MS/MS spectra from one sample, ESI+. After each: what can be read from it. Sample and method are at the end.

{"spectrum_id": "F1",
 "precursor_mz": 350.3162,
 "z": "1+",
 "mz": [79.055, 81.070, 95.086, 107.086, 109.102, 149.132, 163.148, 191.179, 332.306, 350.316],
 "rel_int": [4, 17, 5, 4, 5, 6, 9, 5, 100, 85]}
Ion C21H40N3O+, likely [M+H]+ of C21H39N3O; structure open. Class: Prenol lipids. RT 541 s.
Assigned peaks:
- 350.316: C21H40N3O+ precursor
- 332.306: C21H38N3+ (H2O lost)
- 191.179: C14H23+ (C7H17N3O lost)
- 163.148: C12H19+ (C9H21N3O lost)
- 149.132: C11H17+
- 109.102: C8H13+
- 95.086: C7H11+
- 81.070: C6H9+

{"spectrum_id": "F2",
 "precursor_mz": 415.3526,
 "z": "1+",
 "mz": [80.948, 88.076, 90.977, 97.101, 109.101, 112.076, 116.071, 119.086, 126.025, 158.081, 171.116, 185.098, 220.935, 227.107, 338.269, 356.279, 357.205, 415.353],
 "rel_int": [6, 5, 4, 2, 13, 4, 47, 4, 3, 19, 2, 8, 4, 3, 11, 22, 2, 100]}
Level 4: C23H46N2O4 | [M+H]+. RT 544 s.
Assigned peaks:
- 415.353: C23H47N2O4+ precursor
- 356.279: C20H38NO4+ (C3H9N lost)
- 338.269: C20H36NO3+ (C3H11NO lost)
- 171.116: C13H15+
- 158.081: C7H12NO3+
- 119.086: C9H11+
- 116.071: C5H10NO2+
- 112.076: C6H10NO+
- 109.101: C8H13+
- 97.101: C7H13+
- 88.076: C4H10NO+

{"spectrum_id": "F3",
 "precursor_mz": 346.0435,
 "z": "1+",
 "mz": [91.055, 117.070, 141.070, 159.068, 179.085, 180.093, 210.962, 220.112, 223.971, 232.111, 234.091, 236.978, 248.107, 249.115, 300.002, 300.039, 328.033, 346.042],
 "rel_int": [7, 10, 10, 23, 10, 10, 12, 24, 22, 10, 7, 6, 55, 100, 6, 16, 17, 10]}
Ion C17H17BrNO2+, likely [M+H]+ of C17H16BrNO2; structure open. RT 546 s.
Assigned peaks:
- 346.042: C17H17BrNO2+ precursor
- 328.033: C17H15BrNO+ (H2O lost)
- 300.039: C16H15BrN+ (CH2O2 lost)
- 300.002: C15H11BrNO+ (C2H6O lost)
- 249.115: C17H15NO+•
- 248.107: C17H14NO+ (H3BrO lost)
- 234.091: C16H12NO+ (CH5BrO lost)
- 223.971: C9H7BrNO+ (C8H10O lost)
- 220.112: C16H14N+ (CH3BrO2 lost)
- 180.093: C14H12+•
- 179.085: C14H11+ (C3H6BrNO2 lost)
- 159.068: C10H9NO+•
- 141.070: C11H9+
- 117.070: C9H9+
- 91.055: C7H7+

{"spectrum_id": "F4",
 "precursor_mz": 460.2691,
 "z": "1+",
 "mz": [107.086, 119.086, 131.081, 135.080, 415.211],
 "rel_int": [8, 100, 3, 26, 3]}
The ion is best explained as C26H38NO6+. RT 549 s.
Assigned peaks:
- 135.080: C9H11O+
- 119.086: C9H11+
- 107.086: C8H11+

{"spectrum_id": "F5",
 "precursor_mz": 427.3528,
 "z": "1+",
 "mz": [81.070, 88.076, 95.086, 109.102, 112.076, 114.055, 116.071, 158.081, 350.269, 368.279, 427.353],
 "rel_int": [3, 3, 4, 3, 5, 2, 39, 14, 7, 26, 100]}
Composition C24H47N2O4+; not identified further. RT 549 s.
Assigned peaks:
- 427.353: C24H47N2O4+ precursor
- 368.279: C21H38NO4+ (C3H9N lost)
- 350.269: C21H36NO3+ (C3H11NO lost)
- 158.081: C7H12NO3+
- 116.071: C5H10NO2+
- 114.055: C5H8NO2+
- 112.076: C6H10NO+
- 109.102: C8H13+
- 95.086: C7H11+
- 88.076: C4H10NO+
- 81.070: C6H9+

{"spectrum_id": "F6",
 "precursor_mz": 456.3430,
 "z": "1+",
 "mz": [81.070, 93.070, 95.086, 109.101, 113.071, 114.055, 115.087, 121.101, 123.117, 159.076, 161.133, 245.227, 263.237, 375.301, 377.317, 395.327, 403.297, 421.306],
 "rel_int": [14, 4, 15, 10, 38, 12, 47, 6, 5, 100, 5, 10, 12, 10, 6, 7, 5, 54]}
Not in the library, but it fragments like 3-hydroxyhexadecanoyl citrulline (CCCCCCCCCCCCCC(O)CC(=O)NC(CCCNC(N)=O)C(=O)O) offset by +26.0157 = +C2H2. That gives C24H45N3O5 ([M+H]+). Most simply C2H2 more (two carbons and a double bond), position undetermined. The scaffold is a hypothesis. RT 554 s.
Assigned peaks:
- 421.306: C24H41N2O4+ (H2O + NH3 lost)
- 395.327: C23H43N2O3+ (CH3NO2 lost)
- 377.317: C23H41N2O2+ (CH5NO3 lost)
- 263.237: C18H31O+ (C6H15N3O4 lost)
- 245.227: C18H29+
- 161.133: C12H17+
- 159.076: C6H11N2O3+
- 123.117: C9H15+
- 121.101: C9H13+
- 115.087: C5H11N2O+
- 114.055: C5H8NO2+
- 113.071: C5H9N2O+
- 109.101: C8H13+
- 95.086: C7H11+
- 93.070: C7H9+
- 81.070: C6H9+

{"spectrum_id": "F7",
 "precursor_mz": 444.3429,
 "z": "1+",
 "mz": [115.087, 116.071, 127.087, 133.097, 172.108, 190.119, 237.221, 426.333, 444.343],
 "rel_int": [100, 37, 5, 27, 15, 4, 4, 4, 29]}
Ion C23H46N3O5+, likely [M+H]+ of C23H45N3O5; structure open. Class: Carboxylic acids and derivatives. RT 556 s.
Assigned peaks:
- 444.343: C23H46N3O5+ precursor
- 426.333: C23H44N3O4+ (H2O lost)
- 172.108: C7H14N3O2+
- 133.097: C5H13N2O2+
- 127.087: C6H11N2O+
- 116.071: C5H10NO2+
- 115.087: C5H11N2O+
Candidates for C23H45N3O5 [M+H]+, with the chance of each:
- 21% CCCCCCCCCCCCCC(O)CC(=O)NCC(=O)NC(CCCN)C(=O)O (in silico)
- 79% none of these

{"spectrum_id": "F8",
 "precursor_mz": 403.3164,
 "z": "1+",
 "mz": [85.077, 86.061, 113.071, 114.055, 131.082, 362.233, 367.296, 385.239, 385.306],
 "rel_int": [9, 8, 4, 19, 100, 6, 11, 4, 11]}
Ion C21H43N2O5+, likely [M+H]+ of C21H42N2O5; structure open. RT 557 s.
Assigned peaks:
- 385.306: C21H41N2O4+ (H2O lost)
- 367.296: C21H39N2O3+ (2 H2O lost)
- 131.082: C5H11N2O2+
- 114.055: C5H8NO2+
- 86.061: C4H8NO+
- 85.077: C4H9N2+

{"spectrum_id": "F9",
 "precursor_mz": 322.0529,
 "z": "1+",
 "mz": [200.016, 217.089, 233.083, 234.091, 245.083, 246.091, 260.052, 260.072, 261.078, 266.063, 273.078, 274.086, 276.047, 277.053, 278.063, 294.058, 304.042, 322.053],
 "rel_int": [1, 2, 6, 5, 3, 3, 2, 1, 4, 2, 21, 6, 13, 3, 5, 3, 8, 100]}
Ion C18H12NO3S+, likely [M+H]+ of C18H11NO3S; structure open. RT 560 s.
Assigned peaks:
- 322.053: C18H12NO3S+ precursor
- 304.042: C18H10NO2S+ (H2O lost)
- 294.058: C17H12NO2S+ (CO lost)
- 278.063: C17H12NOS+ (CO2 lost)
- 276.047: C17H10NOS+ (CH2O2 lost)
- 274.086: C18H12NO2+ (OS lost)
- 273.078: C18H11NO2+•
- 266.063: C16H12NOS+ (C2O2 lost)
- 261.078: C17H11NO2+•
- 260.072: C17H10NO2+ (CH2OS lost)
- 246.091: C17H12NO+ (CO2S lost)
- 245.083: C17H11NO+•
- 234.091: C16H12NO+ (C2O2S lost)
- 233.083: C16H11NO+•
- 217.089: C16H11N+•
- 200.016: C11H6NOS+ (C7H6O2 lost)

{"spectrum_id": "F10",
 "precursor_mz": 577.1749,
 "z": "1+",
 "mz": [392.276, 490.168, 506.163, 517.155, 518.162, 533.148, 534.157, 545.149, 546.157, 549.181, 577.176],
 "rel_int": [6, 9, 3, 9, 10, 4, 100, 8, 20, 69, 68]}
Composition C37H25N2O5+; not identified further. This ion alone may not settle the call. RT 571 s.
Assigned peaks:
- 577.176: C37H25N2O5+ precursor
- 549.181: C36H25N2O4+ (CO lost)
- 546.157: C36H22N2O4+•
- 545.149: C36H21N2O4+ (CH4O lost)
- 534.157: C35H22N2O4+•
- 518.162: C35H22N2O3+•
- 517.155: C35H21N2O3+ (C2H4O2 lost)

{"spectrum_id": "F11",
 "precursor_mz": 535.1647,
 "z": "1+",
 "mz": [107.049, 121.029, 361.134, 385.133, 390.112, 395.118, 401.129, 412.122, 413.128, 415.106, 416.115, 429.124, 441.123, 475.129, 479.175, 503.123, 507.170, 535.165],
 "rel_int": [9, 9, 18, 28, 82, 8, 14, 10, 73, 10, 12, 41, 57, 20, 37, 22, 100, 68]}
Ion C35H23N2O4+, likely [M+H]+ of C35H22N2O4; structure open. RT 572 s.
Assigned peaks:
- 535.165: C35H23N2O4+ precursor
- 507.170: C34H23N2O3+ (CO lost)
- 479.175: C33H23N2O2+ (C2O2 lost)
- 441.123: C29H17N2O3+ (C6H6O lost)
- 429.124: C28H17N2O3+ (C7H6O lost)
- 416.115: C27H16N2O3+•
- 413.128: C28H17N2O2+ (C7H6O2 lost)
- 412.122: C28H16N2O2+•
- 401.129: C27H17N2O2+ (C8H6O2 lost)
- 395.118: C28H15N2O+ (C7H8O3 lost)
- 390.112: C26H16NO3+ (C9H7NO lost)
- 385.133: C27H17N2O+ (C8H6O3 lost)
- 361.134: C25H17N2O+ (C10H6O3 lost)
- 121.029: C7H5O2+
- 107.049: C7H7O+
Candidates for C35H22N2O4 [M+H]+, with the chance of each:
- 14% O=C1C(=Cc2ccc(O)cc2)c2[nH]c3ccccc3c2C1=C1C(=O)C(c2ccc(O)cc2)c2[nH]c3ccccc3c21 (in silico)
- 86% none of these

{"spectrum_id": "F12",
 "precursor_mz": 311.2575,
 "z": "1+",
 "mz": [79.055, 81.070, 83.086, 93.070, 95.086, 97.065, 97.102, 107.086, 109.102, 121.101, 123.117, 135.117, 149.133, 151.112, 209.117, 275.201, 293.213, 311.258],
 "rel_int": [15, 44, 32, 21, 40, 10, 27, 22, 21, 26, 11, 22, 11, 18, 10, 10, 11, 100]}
Composition C19H35O3+; not identified further. RT 573 s.
Assigned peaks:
- 311.258: C19H35O3+ precursor
- 151.112: C10H15O+ (C9H20O2 lost)
- 149.133: C11H17+ (C8H18O3 lost)
- 135.117: C10H15+ (C9H20O3 lost)
- 123.117: C9H15+ (C10H20O3 lost)
- 121.101: C9H13+ (C10H22O3 lost)
- 109.102: C8H13+
- 107.086: C8H11+
- 97.102: C7H13+
- 97.065: C6H9O+
- 95.086: C7H11+
- 93.070: C7H9+
- 83.086: C6H11+
- 81.070: C6H9+
- 79.055: C6H7+

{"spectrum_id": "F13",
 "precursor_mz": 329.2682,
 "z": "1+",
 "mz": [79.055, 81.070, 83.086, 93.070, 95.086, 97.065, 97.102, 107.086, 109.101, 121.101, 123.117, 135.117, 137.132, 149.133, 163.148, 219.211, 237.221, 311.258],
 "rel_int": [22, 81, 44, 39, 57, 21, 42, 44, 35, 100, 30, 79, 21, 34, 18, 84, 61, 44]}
Composition C19H37O4+; not identified further. Class: Glycerolipids. RT 574 s.
Assigned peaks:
- 311.258: C19H35O3+ (H2O lost)
- 237.221: C16H29O+ (C3H8O3 lost)
- 219.211: C16H27+ (C3H10O4 lost)
- 163.148: C12H19+ (C7H18O4 lost)
- 149.133: C11H17+ (C8H20O4 lost)
- 137.132: C10H17+ (C9H20O4 lost)
- 135.117: C10H15+ (C9H22O4 lost)
- 123.117: C9H15+
- 121.101: C9H13+
- 109.101: C8H13+
- 107.086: C8H11+
- 97.102: C7H13+
- 97.065: C6H9O+
- 95.086: C7H11+
- 93.070: C7H9+
- 83.086: C6H11+
- 81.070: C6H9+
- 79.055: C6H7+

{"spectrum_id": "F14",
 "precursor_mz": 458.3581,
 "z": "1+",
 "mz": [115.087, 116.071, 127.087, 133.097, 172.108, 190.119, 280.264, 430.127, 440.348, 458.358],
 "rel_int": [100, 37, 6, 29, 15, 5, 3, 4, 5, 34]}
Ion C24H48N3O5+, likely [M+H]+ of C24H47N3O5; structure open. RT 575 s.
Assigned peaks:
- 458.358: C24H48N3O5+ precursor
- 440.348: C24H46N3O4+ (H2O lost)
- 190.119: C7H16N3O3+
- 172.108: C7H14N3O2+
- 133.097: C5H13N2O2+
- 127.087: C6H11N2O+
- 116.071: C5H10NO2+
- 115.087: C5H11N2O+
Candidates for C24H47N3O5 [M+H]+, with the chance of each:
- 22% CCCCCCCCCCCCCCC(O)CC(=O)NCC(=O)NC(CCCN)C(=O)O (in silico)
- 78% none of these

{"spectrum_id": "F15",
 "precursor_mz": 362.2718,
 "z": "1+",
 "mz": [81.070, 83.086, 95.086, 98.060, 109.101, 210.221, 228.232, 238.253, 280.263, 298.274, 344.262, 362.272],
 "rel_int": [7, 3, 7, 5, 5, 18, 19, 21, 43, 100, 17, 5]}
Ion C19H40NO3S+, likely [M+H]+ of C19H39NO3S; structure open. Class: Carboxylic acids and derivatives. RT 576 s.
Assigned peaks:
- 362.272: C19H40NO3S+ precursor
- 344.262: C19H38NO2S+ (H2O lost)
- 298.274: C18H36NO2+ (CH4OS lost)
- 280.263: C18H34NO+ (CH6O2S lost)
- 238.253: C16H32N+ (C3H8O3S lost)
- 228.232: C14H30NO+ (C5H10O2S lost)
- 210.221: C14H28N+ (C5H12O3S lost)
- 109.101: C8H13+
- 98.060: C5H8NO+
- 95.086: C7H11+
- 81.070: C6H9+

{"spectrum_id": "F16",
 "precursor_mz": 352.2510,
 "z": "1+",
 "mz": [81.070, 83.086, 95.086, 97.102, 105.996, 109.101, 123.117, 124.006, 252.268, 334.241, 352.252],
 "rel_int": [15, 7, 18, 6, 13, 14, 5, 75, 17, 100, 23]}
Ion C17H38NO4S+, likely [M+H]+ of C17H37NO4S; structure open. RT 579 s.
Assigned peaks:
- 352.252: C17H38NO4S+ precursor
- 334.241: C17H36NO3S+ (H2O lost)
- 252.268: C17H34N+ (H4O4S lost)
- 124.006: C2H6NO3S+
- 123.117: C9H15+
- 109.101: C8H13+
- 105.996: C2H4NO2S+
- 97.102: C7H13+
- 95.086: C7H11+
- 83.086: C6H11+
- 81.070: C6H9+
Candidates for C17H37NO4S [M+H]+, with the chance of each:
- 30% Capnine, CC(C)CCCCCCCCCCCC(O)C(N)CS(=O)(=O)O
- 8% CCCCCCCCCCCCCCC(O)C(N)CS(=O)(=O)O (in silico)
- 62% none of these

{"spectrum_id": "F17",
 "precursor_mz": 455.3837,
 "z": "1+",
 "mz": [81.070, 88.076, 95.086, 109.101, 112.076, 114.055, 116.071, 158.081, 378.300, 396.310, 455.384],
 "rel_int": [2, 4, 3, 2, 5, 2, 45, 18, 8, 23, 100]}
Composition C26H51N2O4+; not identified further. RT 584 s.
Assigned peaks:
- 455.384: C26H51N2O4+ precursor
- 396.310: C23H42NO4+ (C3H9N lost)
- 378.300: C23H40NO3+ (C3H11NO lost)
- 158.081: C7H12NO3+
- 116.071: C5H10NO2+
- 112.076: C6H10NO+
- 95.086: C7H11+
- 88.076: C4H10NO+
- 81.070: C6H9+

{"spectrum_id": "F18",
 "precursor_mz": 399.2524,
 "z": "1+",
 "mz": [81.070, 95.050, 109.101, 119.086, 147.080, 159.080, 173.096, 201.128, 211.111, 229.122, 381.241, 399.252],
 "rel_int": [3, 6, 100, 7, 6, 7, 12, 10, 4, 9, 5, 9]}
Composition C25H35O4+; not identified further. RT 588 s.
Assigned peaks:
- 399.252: C25H35O4+ precursor
- 229.122: C15H17O2+ (C10H18O2 lost)
- 201.128: C14H17O+ (C11H18O3 lost)
- 173.096: C12H13O+
- 159.080: C11H11O+
- 147.080: C10H11O+
- 119.086: C9H11+
- 109.101: C8H13+
- 95.050: C6H7O+

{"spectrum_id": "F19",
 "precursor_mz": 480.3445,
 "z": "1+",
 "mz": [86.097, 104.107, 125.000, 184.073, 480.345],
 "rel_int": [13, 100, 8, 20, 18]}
Composition C24H51NO6P+; not identified further. Class: Glycerophospholipids. RT 593 s.
Assigned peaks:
- 480.345: C24H51NO6P+ precursor
- 184.073: C5H15NO4P+
- 125.000: C2H6O4P+
- 104.107: C5H14NO+
- 86.097: C5H12N+

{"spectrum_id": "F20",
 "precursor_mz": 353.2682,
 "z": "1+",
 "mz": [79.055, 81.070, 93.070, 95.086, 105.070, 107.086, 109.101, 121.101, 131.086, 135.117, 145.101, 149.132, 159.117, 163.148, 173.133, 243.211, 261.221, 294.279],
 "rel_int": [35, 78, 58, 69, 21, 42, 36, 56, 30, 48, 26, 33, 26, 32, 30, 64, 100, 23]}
Composition C21H37O4+; not identified further. Class: Fatty Acyls. RT 599 s.
Assigned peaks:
- 261.221: C18H29O+ (C3H8O3 lost)
- 243.211: C18H27+ (C3H10O4 lost)
- 173.133: C13H17+ (C8H20O4 lost)
- 163.148: C12H19+ (C9H18O4 lost)
- 159.117: C12H15+ (C9H22O4 lost)
- 149.132: C11H17+
- 145.101: C11H13+
- 135.117: C10H15+
- 131.086: C10H11+
- 121.101: C9H13+
- 109.101: C8H13+
- 107.086: C8H11+
- 105.070: C8H9+
- 95.086: C7H11+
- 93.070: C7H9+
- 81.070: C6H9+
- 79.055: C6H7+

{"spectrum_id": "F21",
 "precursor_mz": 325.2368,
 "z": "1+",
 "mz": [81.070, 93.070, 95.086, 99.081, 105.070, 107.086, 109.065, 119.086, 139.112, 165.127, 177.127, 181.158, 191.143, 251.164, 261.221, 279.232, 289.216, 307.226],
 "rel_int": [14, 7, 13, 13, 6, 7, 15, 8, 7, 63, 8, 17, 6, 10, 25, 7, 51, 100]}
Ion C19H33O4+, likely [M+H]+ of C19H32O4; structure open. RT 602 s.
Assigned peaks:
- 307.226: C19H31O3+ (H2O lost)
- 289.216: C19H29O2+ (2 H2O lost)
- 279.232: C18H31O2+ (CH2O2 lost)
- 261.221: C18H29O+ (CH2O2 + H2O lost)
- 251.164: C15H23O3+ (C4H10O lost)
- 191.143: C13H19O+ (C6H14O3 lost)
- 181.158: C12H21O+ (C7H12O3 lost)
- 177.127: C12H17O+ (C7H16O3 lost)
- 165.127: C11H17O+ (C8H16O3 lost)
- 139.112: C9H15O+ (C10H18O3 lost)
- 119.086: C9H11+
- 109.065: C7H9O+
- 107.086: C8H11+
- 105.070: C8H9+
- 99.081: C6H11O+
- 95.086: C7H11+
- 93.070: C7H9+
- 81.070: C6H9+

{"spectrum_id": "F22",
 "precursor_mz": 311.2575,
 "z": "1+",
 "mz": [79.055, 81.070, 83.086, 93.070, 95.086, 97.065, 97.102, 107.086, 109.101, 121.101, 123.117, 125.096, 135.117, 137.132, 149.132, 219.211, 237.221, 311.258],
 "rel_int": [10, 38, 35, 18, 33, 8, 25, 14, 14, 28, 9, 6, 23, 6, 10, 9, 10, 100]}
Composition C19H35O3+; not identified further. RT 604 s.
Assigned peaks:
- 311.258: C19H35O3+ precursor
- 237.221: C16H29O+ (C3H6O2 lost)
- 219.211: C16H27+ (C3H8O3 lost)
- 149.132: C11H17+ (C8H18O3 lost)
- 137.132: C10H17+ (C9H18O3 lost)
- 135.117: C10H15+ (C9H20O3 lost)
- 125.096: C8H13O+ (C11H22O2 lost)
- 123.117: C9H15+ (C10H20O3 lost)
- 121.101: C9H13+ (C10H22O3 lost)
- 109.101: C8H13+
- 107.086: C8H11+
- 97.102: C7H13+
- 97.065: C6H9O+
- 95.086: C7H11+
- 93.070: C7H9+
- 83.086: C6H11+
- 81.070: C6H9+
- 79.055: C6H7+

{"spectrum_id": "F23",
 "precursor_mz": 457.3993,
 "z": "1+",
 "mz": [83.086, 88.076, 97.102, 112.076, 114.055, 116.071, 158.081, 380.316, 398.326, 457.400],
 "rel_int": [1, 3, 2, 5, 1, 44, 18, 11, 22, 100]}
Composition C26H53N2O4+; not identified further. RT 607 s.
Assigned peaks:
- 457.400: C26H53N2O4+ precursor
- 398.326: C23H44NO4+ (C3H9N lost)
- 380.316: C23H42NO3+ (C3H11NO lost)
- 158.081: C7H12NO3+
- 116.071: C5H10NO2+
- 112.076: C6H10NO+
- 88.076: C4H10NO+

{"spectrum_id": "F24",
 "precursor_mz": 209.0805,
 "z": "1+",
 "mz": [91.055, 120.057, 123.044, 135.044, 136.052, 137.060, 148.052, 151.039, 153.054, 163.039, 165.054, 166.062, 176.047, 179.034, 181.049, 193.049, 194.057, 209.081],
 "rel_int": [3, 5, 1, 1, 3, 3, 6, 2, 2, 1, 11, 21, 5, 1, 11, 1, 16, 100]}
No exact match. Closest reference: 4-Allylpyrocatechol, C=CCc1ccc(O)c(O)c1 ([M+H]+ 151.0754), shifted by +58.0055 (+C2H2O2). That gives C11H12O4 ([M+H]+). The link is tentative. RT 608 s.
Assigned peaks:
- 209.081: C11H13O4+ precursor
- 194.057: C10H10O4+•
- 193.049: C10H9O4+ (CH4 lost)
- 181.049: C9H9O4+ (C2H4 lost)
- 176.047: C10H8O3+•
- 166.062: C9H10O3+•
- 165.054: C9H9O3+ (C2H4O lost)
- 163.039: C9H7O3+ (C2H6O lost)
- 153.054: C8H9O3+ (C3H4O lost)
- 148.052: C9H8O2+•
- 137.060: C8H9O2+ (C3H4O2 lost)
- 136.052: C8H8O2+•
- 135.044: C8H7O2+ (C3H6O2 lost)
- 123.044: C7H7O2+ (C4H6O2 lost)
- 91.055: C7H7+ (C4H6O4 lost)

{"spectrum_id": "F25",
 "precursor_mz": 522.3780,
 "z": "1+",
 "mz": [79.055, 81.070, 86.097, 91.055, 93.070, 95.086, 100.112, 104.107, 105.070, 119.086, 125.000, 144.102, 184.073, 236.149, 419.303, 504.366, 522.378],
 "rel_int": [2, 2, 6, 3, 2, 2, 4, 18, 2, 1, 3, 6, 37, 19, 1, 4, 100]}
Level 3: LDGTS 20:4 | C30H51NO6 | [M+H]+. The chain is known only by its carbons and double bonds. RT 614 s.
Assigned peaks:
- 522.378: C30H52NO6+ precursor
- 236.149: C10H22NO5+
- 144.102: C7H14NO2+
- 105.070: C8H9+
- 100.112: C6H14N+
- 95.086: C7H11+
- 93.070: C7H9+
- 91.055: C7H7+
- 81.070: C6H9+
- 79.055: C6H7+

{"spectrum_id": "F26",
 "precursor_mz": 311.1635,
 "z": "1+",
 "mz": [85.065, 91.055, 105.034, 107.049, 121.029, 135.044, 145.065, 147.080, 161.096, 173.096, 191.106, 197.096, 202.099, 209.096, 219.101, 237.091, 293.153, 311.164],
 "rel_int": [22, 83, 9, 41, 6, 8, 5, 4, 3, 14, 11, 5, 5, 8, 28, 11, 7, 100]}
Composition C20H23O3+; not identified further. RT 615 s.
Assigned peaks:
- 311.164: C20H23O3+ precursor
- 293.153: C20H21O2+ (H2O lost)
- 237.091: C16H13O2+ (C4H10O lost)
- 219.101: C13H15O3+ (C7H8 lost)
- 209.096: C15H13O+ (C5H10O2 lost)
- 197.096: C14H13O+ (C6H10O2 lost)
- 191.106: C12H15O2+ (C8H8O lost)
- 173.096: C12H13O+ (C8H10O2 lost)
- 147.080: C10H11O+ (C10H12O2 lost)
- 145.065: C10H9O+ (C10H14O2 lost)
- 135.044: C8H7O2+ (C12H16O lost)
- 121.029: C7H5O2+ (C13H18O lost)
- 107.049: C7H7O+
- 105.034: C7H5O+
- 91.055: C7H7+
- 85.065: C5H9O+

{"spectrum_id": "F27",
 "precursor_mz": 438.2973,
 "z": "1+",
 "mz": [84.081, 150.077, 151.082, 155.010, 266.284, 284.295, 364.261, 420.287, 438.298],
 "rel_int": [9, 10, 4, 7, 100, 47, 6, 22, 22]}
C21H44NO6P, seen as [M+H]+: LPE O-16:1. RT 616 s.
Assigned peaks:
- 438.298: C21H45NO6P+ precursor
- 420.287: C21H43NO5P+ (H2O lost)
- 364.261: C18H39NO4P+ (C3H6O2 lost)
- 284.295: C18H38NO+ (C3H7O5P lost)
- 266.284: C18H36N+ (C3H9O6P lost)
- 155.010: C3H8O5P+
- 84.081: C5H10N+

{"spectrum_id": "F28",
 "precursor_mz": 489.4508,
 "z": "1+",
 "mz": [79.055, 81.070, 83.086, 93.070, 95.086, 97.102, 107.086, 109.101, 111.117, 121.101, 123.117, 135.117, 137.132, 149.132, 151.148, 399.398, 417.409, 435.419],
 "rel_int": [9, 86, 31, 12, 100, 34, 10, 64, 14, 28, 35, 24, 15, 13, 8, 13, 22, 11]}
Ion C29H61O5+, likely [M+H]+ of C29H60O5; structure open. Class: Fatty Acyls. RT 620 s.
Assigned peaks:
- 435.419: C29H55O2+ (3 H2O lost)
- 417.409: C29H53O+ (H8O4 lost)
- 399.398: C29H51+ (H10O5 lost)
- 151.148: C11H19+
- 149.132: C11H17+
- 137.132: C10H17+
- 135.117: C10H15+
- 123.117: C9H15+
- 121.101: C9H13+
- 111.117: C8H15+
- 109.101: C8H13+
- 107.086: C8H11+
- 97.102: C7H13+
- 95.086: C7H11+
- 93.070: C7H9+
- 83.086: C6H11+
- 81.070: C6H9+
- 79.055: C6H7+

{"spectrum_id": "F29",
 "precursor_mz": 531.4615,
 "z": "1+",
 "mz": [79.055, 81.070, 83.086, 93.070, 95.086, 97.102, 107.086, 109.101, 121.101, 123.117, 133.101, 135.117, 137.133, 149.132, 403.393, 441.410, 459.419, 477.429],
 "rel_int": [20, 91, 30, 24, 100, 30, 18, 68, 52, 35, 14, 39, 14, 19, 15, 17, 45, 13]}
Ion C31H63O6+, likely [M+H]+ of C31H62O6; structure open. RT 621 s.
Assigned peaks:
- 477.429: C31H57O3+ (3 H2O lost)
- 459.419: C31H55O2+ (H8O4 lost)
- 441.410: C31H53O+ (H10O5 lost)
- 403.393: C28H51O+ (C3H12O5 lost)
- 149.132: C11H17+
- 137.133: C10H17+
- 135.117: C10H15+
- 133.101: C10H13+
- 123.117: C9H15+
- 121.101: C9H13+
- 109.101: C8H13+
- 107.086: C8H11+
- 97.102: C7H13+
- 95.086: C7H11+
- 93.070: C7H9+
- 83.086: C6H11+
- 81.070: C6H9+
- 79.055: C6H7+
Candidates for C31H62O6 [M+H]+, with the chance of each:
- 20% 2-[1,2,2,3,3-pentakis(2-hydroxyethyl)cyclononadecyl]ethanol, OCCC1(CCO)CCCCCCCCCCCCCCCCC(CCO)(CCO)C1(CCO)CCO
- 9% [1,2,2,3,3-pentakis(hydroxymethyl)cyclopentacosyl]methanol, OCC1(CO)CCCCCCCCCCCCCCCCCCCCCCC(CO)(CO)C1(CO)CO
- 71% none of these

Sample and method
Source given for the study: environmental samples
Instrument: Q Exactive
Preparation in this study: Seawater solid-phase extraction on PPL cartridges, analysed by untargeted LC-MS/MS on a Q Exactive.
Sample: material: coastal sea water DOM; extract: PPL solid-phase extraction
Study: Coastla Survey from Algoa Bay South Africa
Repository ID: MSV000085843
